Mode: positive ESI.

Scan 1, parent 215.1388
[70.0650]=999 C4H8N+ pyrrolinium (proline/pyrrolidine immonium)
[72.0807]=31 C4H10N+ valine immonium
[84.0811]=12 C5H10N+ (loss of C5H9NO3)
[86.0962]=13 C5H12N+ (loss of C5H7NO3)
[116.0699]=26 C5H10NO2+ (piece *NC(C(=O)O)C(C)C)
[132.0660]=13
[215.1396]=31 C10H19N2O3+ precursor
ID: Level 2: H-Pro-Val-OH | C10H18N2O3 | [M+H]+ | CC(C)C(NC(=O)C1CCCN1)C(=O)O A positional isomer or stereoisomer could give the same spectrum. Compound class: Carboxylic acids and derivatives. It comes off at 10.6 min. Collision energy 50.

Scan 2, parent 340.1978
[55.0427]=42
[86.0964]=489 C5H12N+
[93.0442]=41 C5H5N2+
[102.1070]=38
[110.0712]=999 C5H8N3+
[156.0767]=713 C6H10N3O2+ (loss of C9H16N2O2)
[157.1336]=115 C8H17N2O+ (loss of C7H9N3O3)
[227.1136]=52 C9H15N4O3+ (loss of C6H11NO)
[277.1364]=40
ID: Likely formula C15H25N5O4 ([M+H]+, ion C15H26N5O4+). It comes off at 10.6 min. Collision energy 50.
Candidates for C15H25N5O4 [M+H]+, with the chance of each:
- CCC(C)C(NC(=O)C(C)N)C(=O)NC(Cc1cnc[nH]1)C(=O)O 46%
- CC(C)CC(NC(=O)C(C)N)C(=O)NC(Cc1cnc[nH]1)C(=O)O 5%
- not listed 49%

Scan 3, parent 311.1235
[84.0443]=574 C4H6NO+
[91.0542]=163 C7H7+
[102.0549]=110
[119.0493]=203 C8H7O+ (loss of C6H12N2O5)
[123.0443]=101 C7H7O2+ (loss of C7H12N2O4)
[130.0504]=46 C5H8NO3+ (loss of C9H11NO3)
[136.0757]=999 C8H10NO+ (loss of C6H9NO5)
[147.0439]=51 C9H7O2+ (loss of C5H12N2O4)
[165.0538]=264 C9H9O3+ (loss of C5H10N2O3)
[182.0816]=248 C9H12NO3+ (loss of C5H7NO3)
[202.0853]=61 C12H12NO2+ (loss of C2H7NO4)
[247.1081]=165
ID: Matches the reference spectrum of Glutamyltyrosine. Formula C14H18N2O6, ion [M+H]+, structure c1cc(O)ccc1CC(NC(=O)CCC(N)C(=O)O)C(=O)O. The spectrum does not separate it from alpha-Glutamyl-Tyrosine (NC(CCC(=O)O)C(=O)NC(Cc1ccc(O)cc1)C(=O)O). Belongs to Carboxylic acids and derivatives. It comes off at 10.6 min. Collision energy 50.

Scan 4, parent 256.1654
[70.0651]=500 C4H8N+ (loss of C8H14N2O3)
[72.0809]=133 C4H10N+ (loss of C8H12N2O3)
[82.0654]=94 C5H8N+ (loss of C7H14N2O3)
[84.0807]=999 C5H10N+ (loss of C7H12N2O3)
[93.9621]=88
[98.0967]=89 C6H12N+ (loss of C6H10N2O3)
[110.0713]=309 C5H8N3+ (loss of C7H14O3)
[112.0755]=177 C6H10NO+ (loss of C6H12N2O2)
[127.0868]=172 C6H11N2O+ (loss of C6H11NO2)
[156.0759]=84 C6H10N3O2+ (loss of C6H12O)
[183.1519]=108
[211.1443]=304 C11H19N2O2+ (loss of CH3NO)
ID: Ion formula probably C12H22N3O3+. It comes off at 10.6 min. Collision energy 50.
Candidates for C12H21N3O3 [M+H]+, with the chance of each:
- Pyrrolysine, CC1CC=NC1C(=O)NCCCCC(N)C(=O)O 15%
- NC(CCCCNC(=O)C1CCCC=N1)C(=O)O 3%
- not listed 82%

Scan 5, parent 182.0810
[41.9065]=109
[51.0229]=99
[70.0651]=120
[91.0545]=443 C7H7+ (loss of C2H5NO3)
[95.0489]=232 C6H7O+ (loss of C3H5NO2)
[95.0601]=132
[109.0763]=123
[119.0493]=474 C8H7O+ (loss of CH5NO2)
[123.0442]=700 C7H7O2+ (loss of C2H5NO)
[136.0756]=999 C8H10NO+ (loss of CH2O2)
[144.0623]=120
[147.0441]=126 C9H7O2+ (loss of H2O + NH3)
[165.0556]=133
ID: Tyrosine, C9H11NO3, [M+H]+, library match (level 2). SMILES NC(Cc1ccc(O)cc1)C(=O)O Regioisomers cannot be ruled out by MS2. May be an in-source fragment of scan 3. It comes off at 10.6 min. Collision energy 50.

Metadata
Acquired on: Thermo Orbitrap Exploris 240
Run type: pooled QC
Run details: material: Bacterial cells
Study: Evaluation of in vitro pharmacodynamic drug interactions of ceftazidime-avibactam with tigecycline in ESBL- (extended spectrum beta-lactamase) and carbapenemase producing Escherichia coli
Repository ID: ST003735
